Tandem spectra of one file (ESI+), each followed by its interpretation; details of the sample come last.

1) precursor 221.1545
57.0709  779 [C4H9+ (C10H12O2 lost)]
109.1019  469 [C8H13+ (C6H8O2 lost)]
111.0812  787 [C7H11O+ (C7H10O lost)]
137.0967  754 [C9H13O+ (C5H8O lost)]
153.0916  362 [C9H13O2+ (C5H8 lost)]
161.0968  351 [C11H13O+ (C3H8O lost)]
165.0917  555 [C10H13O2+ (C4H8 lost)]
175.1489  528 [C13H19+ (CH2O2 lost)]
193.1596  999 [C13H21O+ (CO lost)]
221.1545  348 [precursor]
Call: The ion is C14H21O2+. Estimated probability 1.00. tR 0.7 min.

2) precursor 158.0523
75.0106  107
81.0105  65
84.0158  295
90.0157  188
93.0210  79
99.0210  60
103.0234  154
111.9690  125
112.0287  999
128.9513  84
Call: Unassigned. tR 0.9 min.

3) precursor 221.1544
57.0709  830 [C4H9+ (C10H12O2 lost)]
109.1018  480 [C8H13+ (C6H8O2 lost)]
111.0811  855 [C7H11O+ (C7H10O lost)]
121.0654  365 [C8H9O+ (C6H12O lost)]
137.0966  807 [C9H13O+ (C5H8O lost)]
153.0916  403 [C9H13O2+ (C5H8 lost)]
161.0966  365 [C11H13O+ (C3H8O lost)]
165.0916  633 [C10H13O2+ (C4H8 lost)]
175.1489  455 [C13H19+ (CH2O2 lost)]
193.1596  999 [C13H21O+ (CO lost)]
Call: The ion is C14H21O2+. Estimated probability 1.00. tR 1.0 min.

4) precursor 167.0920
57.0346  811 [C3H5O+ (C3H10O4 lost)]
75.0450  999 [C3H7O2+ (C3H8O3 lost)]
84.9606  141
93.0554  195 [C3H9O3+ (C3H6O2 lost)]
107.0863  177
121.0149  138
121.9669  176
131.9516  304
149.0456  131
149.9619  434
Call: C6H15O5+; most likely C6H14O5 as [M+H]+. No structure assigned. Estimated probability 0.96. tR 1.2 min.
Candidates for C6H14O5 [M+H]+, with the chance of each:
Diglycerol, OCC(O)COCC(O)CO, p=0.15
other, p=0.85

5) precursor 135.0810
55.9354  298
72.9381  172
73.0657  310
79.0551  129 [C6H7+ (C3H4O lost)]
90.9485  153
95.0499  339 [C6H7O+ (C3H4 lost)]
97.0084  204
107.0498  999 [C7H7O+ (C2H4 lost)]
107.0862  157 [C8H11+ (CO lost)]
135.0810  292 [precursor]
Call: The ion is C9H11O+. Estimated probability 1.00. tR 0.8 min.

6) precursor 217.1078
69.0708  214 [C5H9+ (C5H8O5 lost)]
89.0605  215 [C4H9O2+ (C6H8O3 lost)]
101.0604  125 [C5H9O2+ (C5H8O3 lost)]
111.0447  655 [C6H7O2+ (C4H10O3 lost)]
111.1175  222 [C8H15+ (C2H2O5 lost)]
129.0553  128 [C6H9O3+ (C4H8O2 lost)]
155.0708  940 [C8H11O3+ (C2H6O2 lost)]
173.0815  999 [C8H13O4+ (C2H4O lost)]
199.0973  108 [C10H15O4+ (H2O lost)]
217.1078  619 [precursor]
Call: Tentative composition C10H17O5+. Estimated probability 0.82. tR 1.1 min.

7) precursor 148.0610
84.0452  999 [C4H6NO+ (CH2O2 + H2O lost)]
84.0816  104
89.9407  105
102.0557  366 [C4H8NO2+ (CH2O2 lost)]
107.9511  74
125.9616  41
130.0504  355 [C5H8NO3+ (H2O lost)]
130.0870  53
130.9670  132
148.0609  106 [precursor]
Call: C5H9NO4, seen as [M+H]+; assigned to glutamic acid, NC(CCC(=O)O)C(=O)O. Estimated probability 0.92. tR 1.3 min.
Candidates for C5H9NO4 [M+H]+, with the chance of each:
glutamic acid, NC(CCC(=O)O)C(=O)O, p=0.92
other, p=0.08

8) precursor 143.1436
55.0553  722 [C4H7+ (C5H12O lost)]
69.0708  999 [C5H9+ (C4H10O lost)]
71.0501  363 [C4H7O+ (C5H12 lost)]
83.0864  880 [C6H11+ (C3H8O lost)]
84.9605  431
85.0656  231 [C5H9O+ (C4H10 lost)]
97.0656  389
97.1019  919 [C7H13+ (C2H6O lost)]
107.0863  340
125.0966  459
Call: C9H19O+; most likely C9H18O as [M+H]+. No structure assigned. Estimated probability 0.99. tR 1.3 min.

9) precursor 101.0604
55.0189  12
55.0552  658 [C4H7+ (CH2O2 lost)]
59.0501  208 [C3H7O+ (C2H2O lost)]
73.0657  11
83.0500  999 [C5H7O+ (H2O lost)]
83.0711  13
101.0604  230 [precursor]
Call: C5H9O2+; most likely C5H8O2 as [M+H]+. No structure assigned. Likely class: Lactones. Estimated probability 0.95. tR 0.8 min.
Candidates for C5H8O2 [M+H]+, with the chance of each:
5-valerolactone, O=C1CCCCO1, p=0.47
pent-2-enoic acid, CCC=CC(=O)O, p=0.09
4-ethyloxetan-2-one, CCC1CC(=O)O1, p=0.05
other, p=0.39

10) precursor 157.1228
55.0553  417 [C4H7+ (C5H10O2 lost)]
69.0708  999 [C5H9+ (C4H8O2 lost)]
83.0863  655 [C6H11+ (C3H6O2 lost)]
93.0706  347 [C7H9+ (C2H8O2 lost)]
97.0655  323 [C6H9O+ (C3H8O lost)]
97.1019  461 [C7H13+ (C2H4O2 lost)]
111.0813  275 [C7H11O+ (C2H6O lost)]
111.9690  390
112.0287  910
139.1122  364 [C9H15O+ (H2O lost)]
Call: C9H17O2+; most likely C9H16O2 as [M+H]+. No structure assigned. Estimated probability 0.98. tR 1.3 min.
Candidates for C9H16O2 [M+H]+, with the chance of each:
Hept-trans-2-en-1-yl acetate, CCCCC=CCOC(C)=O, p=0.06
hex-2-en-1-yl propanoate, CCCC=CCOC(=O)CC, p=0.05
Delta-nonalactone, CCCCC1CCCC(=O)O1, p=0.05
Allyl hexanoate, C=CCOC(=O)CCCCC, p=0.03
other, p=0.81

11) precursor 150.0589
56.0505  598 [C3H6N+ (C2H6O2S lost)]
61.0116  225 [C2H5S+ (C3H7NO2 lost)]
74.0609  56 [C3H8NO+ (C2H4OS lost)]
87.0271  72 [C4H7S+ (CH5NO2 lost)]
102.0557  246 [C4H8NO2+ (CH4S lost)]
104.0535  999 [C4H10NS+ (CH2O2 lost)]
113.9409  37
131.9515  68
133.0322  638 [C5H9O2S+ (NH3 lost)]
150.0588  143 [precursor]
Call: Putatively Methionine (C5H11NO2S, [M+H]+): CSCCC(N)C(=O)O. tR 1.2 min.

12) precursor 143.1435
55.0553  672 [C4H7+ (C5H12O lost)]
69.0708  999 [C5H9+ (C4H10O lost)]
71.0501  336 [C4H7O+ (C5H12 lost)]
83.0864  858 [C6H11+ (C3H8O lost)]
84.9605  391
85.0656  230 [C5H9O+ (C4H10 lost)]
97.0655  358
97.1019  881 [C7H13+ (C2H6O lost)]
107.0862  341
125.0966  456
Call: C9H19O+; most likely C9H18O as [M+H]+. No structure assigned. Estimated probability 0.99. tR 1.0 min.

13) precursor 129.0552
55.0553  481 [C4H7+ (C2H2O3 lost)]
59.0502  175 [C3H7O+ (C3H2O2 lost)]
69.0709  999
71.0501  196 [C4H7O+ (C2H2O2 lost)]
83.0500  198 [C5H7O+ (CH2O2 lost)]
83.0864  703
84.0452  84
101.0605  106 [C5H9O2+ (CO lost)]
111.0447  111 [C6H7O2+ (H2O lost)]
111.0811  250
Call: The ion is C6H9O3+. May be an in-source fragment. Estimated probability 0.99. tR 1.3 min.

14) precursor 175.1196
60.0566  495
70.0661  501 [C4H8N+ (C2H7N3O2 lost)]
72.0817  242 [C4H10N+ (C2H5N3O2 lost)]
113.0714  58 [C5H9N2O+ (CH6N2O lost)]
116.0712  515 [C5H10NO2+ (CH5N3 lost)]
126.9562  68
130.0979  182 [C5H12N3O+ (CH3NO lost)]
158.0930  191 [C6H12N3O2+ (NH3 lost)]
159.0771  156
175.1201  999 [precursor]
Call: Formula C6H14N4O2, ion [M+H]+. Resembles Arginine (N=C(N)NCCCC(N)C(=O)O) but not peak for peak; possibly an isomer. tR 1.0 min.

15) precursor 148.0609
84.0452  999 [C4H6NO+ (CH2O2 + H2O lost)]
84.0816  94
85.0850  27
89.9407  61
102.0557  392 [C4H8NO2+ (CH2O2 lost)]
107.9511  39
130.0504  366 [C5H8NO3+ (H2O lost)]
130.0868  39
130.9670  77
148.0609  107 [precursor]
Call: C5H9NO4, seen as [M+H]+. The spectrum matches glutamic acid, NC(CCC(=O)O)C(=O)O (MSI level 2). tR 1.1 min.

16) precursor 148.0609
84.0452  999 [C4H6NO+ (CH2O2 + H2O lost)]
84.0815  60
85.0291  20 [C4H5O2+ (CH5NO2 lost)]
89.9406  32
102.0556  373 [C4H8NO2+ (CH2O2 lost)]
107.9511  21
130.0503  360 [C5H8NO3+ (H2O lost)]
130.0865  26
130.9670  38
148.0608  104 [precursor]
Call: [M+H]+ of glutamic acid (C5H9NO4); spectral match. NC(CCC(=O)O)C(=O)O. tR 0.8 min.

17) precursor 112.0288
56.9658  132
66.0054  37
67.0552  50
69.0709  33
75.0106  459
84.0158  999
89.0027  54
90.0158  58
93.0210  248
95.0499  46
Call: No annotation. tR 0.9 min.

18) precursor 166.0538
56.0506  168 [C3H6N+ (C2H6O3S lost)]
57.0346  84 [C3H5O+ (C2H7NO2S lost)]
74.0246  999 [C2H4NO2+ (C3H8OS lost)]
75.0272  278
75.0449  85 [C3H7O2+ (C2H5NOS lost)]
102.0557  184 [C4H8NO2+ (CH4OS lost)]
111.0096  163
120.0149  155
149.0273  177 [C5H9O3S+ (NH3 lost)]
166.0538  195 [precursor]
Call: C5H12NO3S+; most likely C5H11NO3S as [M+H]+. No structure assigned. Estimated probability 0.98. tR 1.1 min.
Candidates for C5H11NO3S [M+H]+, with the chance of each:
Methionine sulfoxide, C[S+]([O-])CCC(N)C(=O)O, p=0.45
other, p=0.55

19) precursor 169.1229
81.0708  225 [C6H9+ (C4H8O2 lost)]
93.0706  468 [C7H9+ (C3H8O2 lost)]
95.0863  153 [C7H11+ (C3H6O2 lost)]
107.0862  999 [C8H11+ (C2H6O2 lost)]
109.0655  99 [C7H9O+ (C3H8O lost)]
109.1019  207 [C8H13+ (C2H4O2 lost)]
123.1174  478 [C9H15+ (CH2O2 lost)]
133.1017  238 [C10H13+ (2 H2O lost)]
151.1123  239 [C10H15O+ (H2O lost)]
169.1229  80 [precursor]
Call: C10H17O2+; most likely C10H16O2 as [M+H]+. No structure assigned. Estimated probability 0.98. tR 1.0 min.

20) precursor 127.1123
67.0552  223 [C5H7+ (C3H8O lost)]
67.9358  50
69.0708  224 [C5H9+ (C3H6O lost)]
71.0501  95 [C4H7O+ (C4H8 lost)]
81.0707  191 [C6H9+ (C2H6O lost)]
85.0656  73 [C5H9O+ (C3H6 lost)]
99.0040  48
109.0656  56
109.1018  999 [C8H13+ (H2O lost)]
127.1122  51 [precursor]
Call: C8H15O+; most likely C8H14O as [M+H]+. No structure assigned. Estimated probability 0.87. tR 1.1 min.

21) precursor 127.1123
67.0552  239 [C5H7+ (C3H8O lost)]
67.9359  68
69.0709  252 [C5H9+ (C3H6O lost)]
71.0501  98 [C4H7O+ (C4H8 lost)]
81.0708  206 [C6H9+ (C2H6O lost)]
85.0656  79 [C5H9O+ (C3H6 lost)]
99.0041  53
109.0655  57
109.1018  999 [C8H13+ (H2O lost)]
127.1124  56 [precursor]
Call: C8H15O+; most likely C8H14O as [M+H]+. No structure assigned. Estimated probability 0.88. tR 1.4 min.

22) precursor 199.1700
55.0553  131 [C4H7+ (C8H16O2 lost)]
57.0710  113 [C4H9+ (C8H14O2 lost)]
69.0708  999 [C5H9+ (C7H14O2 lost)]
71.0501  54 [C4H7O+ (C8H16O lost)]
71.0865  60 [C5H11+ (C7H12O2 lost)]
81.0708  56 [C6H9+ (C6H14O2 lost)]
83.0864  216 [C6H11+ (C6H12O2 lost)]
97.1020  109 [C7H13+ (C5H10O2 lost)]
111.0808  56 [C7H11O+ (C5H12O lost)]
111.1175  673 [C8H15+ (C4H8O2 lost)]
Call: The ion is C12H23O2+. Estimated probability 1.00. tR 1.0 min.

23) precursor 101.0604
55.0189  12
55.0553  702 [C4H7+ (CH2O2 lost)]
59.0501  204 [C3H7O+ (C2H2O lost)]
73.0657  10
83.0288  13
83.0500  999 [C5H7O+ (H2O lost)]
101.0604  232 [precursor]
Call: The ion is C5H9O2+. May be an in-source fragment. Estimated probability 1.00. tR 1.4 min.

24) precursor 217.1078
69.0709  208 [C5H9+ (C5H8O5 lost)]
89.0605  201 [C4H9O2+ (C6H8O3 lost)]
101.0605  123 [C5H9O2+ (C5H8O3 lost)]
111.0447  662 [C6H7O2+ (C4H10O3 lost)]
111.1176  212 [C8H15+ (C2H2O5 lost)]
129.0553  130 [C6H9O3+ (C4H8O2 lost)]
155.0708  860 [C8H11O3+ (C2H6O2 lost)]
173.0815  999 [C8H13O4+ (C2H4O lost)]
199.0973  101 [C10H15O4+ (H2O lost)]
217.1079  622 [precursor]
Call: The ion is C10H17O5+. Estimated probability 0.99. tR 1.4 min.

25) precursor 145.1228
57.0709  462 [C4H9+ (C4H8O2 lost)]
81.0707  318 [C6H9+ (C2H8O2 lost)]
85.0292  404
85.9462  459
89.0605  999
103.0760  399 [C5H11O2+ (C3H6 lost)]
121.9667  508
126.9725  481
128.0347  619
145.1228  302 [precursor]
Call: C8H17O2+; most likely C8H16O2 as [M+H]+. No structure assigned. Estimated probability 0.97. tR 1.3 min.
Candidates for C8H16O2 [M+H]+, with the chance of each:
octanoate, CCCCCCCC(=O)O, p=0.24
6-Methylheptanoic acid, CC(C)CCCCC(=O)O, p=0.04
other, p=0.72

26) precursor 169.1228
81.0707  204 [C6H9+ (C4H8O2 lost)]
93.0706  430 [C7H9+ (C3H8O2 lost)]
95.0863  159 [C7H11+ (C3H6O2 lost)]
105.0706  71 [C8H9+ (C2H8O2 lost)]
107.0862  999 [C8H11+ (C2H6O2 lost)]
109.0654  81 [C7H9O+ (C3H8O lost)]
109.1018  232 [C8H13+ (C2H4O2 lost)]
123.1174  493 [C9H15+ (CH2O2 lost)]
133.1017  210 [C10H13+ (2 H2O lost)]
151.1122  246 [C10H15O+ (H2O lost)]
Call: C10H17O2+; most likely C10H16O2 as [M+H]+. No structure assigned. Estimated probability 0.98. tR 1.3 min.

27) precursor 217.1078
69.0708  223 [C5H9+ (C5H8O5 lost)]
89.0605  212 [C4H9O2+ (C6H8O3 lost)]
101.0604  126 [C5H9O2+ (C5H8O3 lost)]
111.0447  667 [C6H7O2+ (C4H10O3 lost)]
111.1175  213 [C8H15+ (C2H2O5 lost)]
129.0552  129 [C6H9O3+ (C4H8O2 lost)]
155.0708  882 [C8H11O3+ (C2H6O2 lost)]
173.0815  999 [C8H13O4+ (C2H4O lost)]
199.0973  115 [C10H15O4+ (H2O lost)]
217.1077  595 [precursor]
Call: Tentative composition C10H17O5+. Estimated probability 0.82. tR 0.8 min.

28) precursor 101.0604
55.0189  11
55.0553  668 [C4H7+ (CH2O2 lost)]
59.0501  205 [C3H7O+ (C2H2O lost)]
73.0658  10
83.0282  11
83.0500  999 [C5H7O+ (H2O lost)]
101.0604  227 [precursor]
Call: C5H9O2+; most likely C5H8O2 as [M+H]+. No structure assigned. Likely class: Lactones. Estimated probability 0.95. tR 1.1 min.
Candidates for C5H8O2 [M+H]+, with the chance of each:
5-valerolactone, O=C1CCCCO1, p=0.47
pent-2-enoic acid, CCC=CC(=O)O, p=0.09
4-ethyloxetan-2-one, CCC1CC(=O)O1, p=0.05
other, p=0.39

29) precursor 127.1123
67.0552  235 [C5H7+ (C3H8O lost)]
67.9359  56
69.0709  227 [C5H9+ (C3H6O lost)]
71.0501  97 [C4H7O+ (C4H8 lost)]
81.0708  194 [C6H9+ (C2H6O lost)]
85.0657  78 [C5H9O+ (C3H6 lost)]
99.0040  53
109.0653  56
109.1018  999 [C8H13+ (H2O lost)]
127.1123  55 [precursor]
Call: C8H15O+; most likely C8H14O as [M+H]+. No structure assigned. Estimated probability 0.87. tR 0.8 min.

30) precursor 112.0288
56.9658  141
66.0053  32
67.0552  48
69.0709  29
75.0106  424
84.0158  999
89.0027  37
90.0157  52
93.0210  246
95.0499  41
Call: Unassigned. tR 1.1 min.

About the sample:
Source given for the study: C57BL/6
Acquired on: Q-Exactive
Study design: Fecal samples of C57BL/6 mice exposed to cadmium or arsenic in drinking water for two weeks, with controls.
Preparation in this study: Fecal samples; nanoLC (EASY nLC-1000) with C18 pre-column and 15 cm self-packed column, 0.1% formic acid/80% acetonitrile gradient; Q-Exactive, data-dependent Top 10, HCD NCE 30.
Method: nanoLC Q-Exactive positive DDA
Dataset: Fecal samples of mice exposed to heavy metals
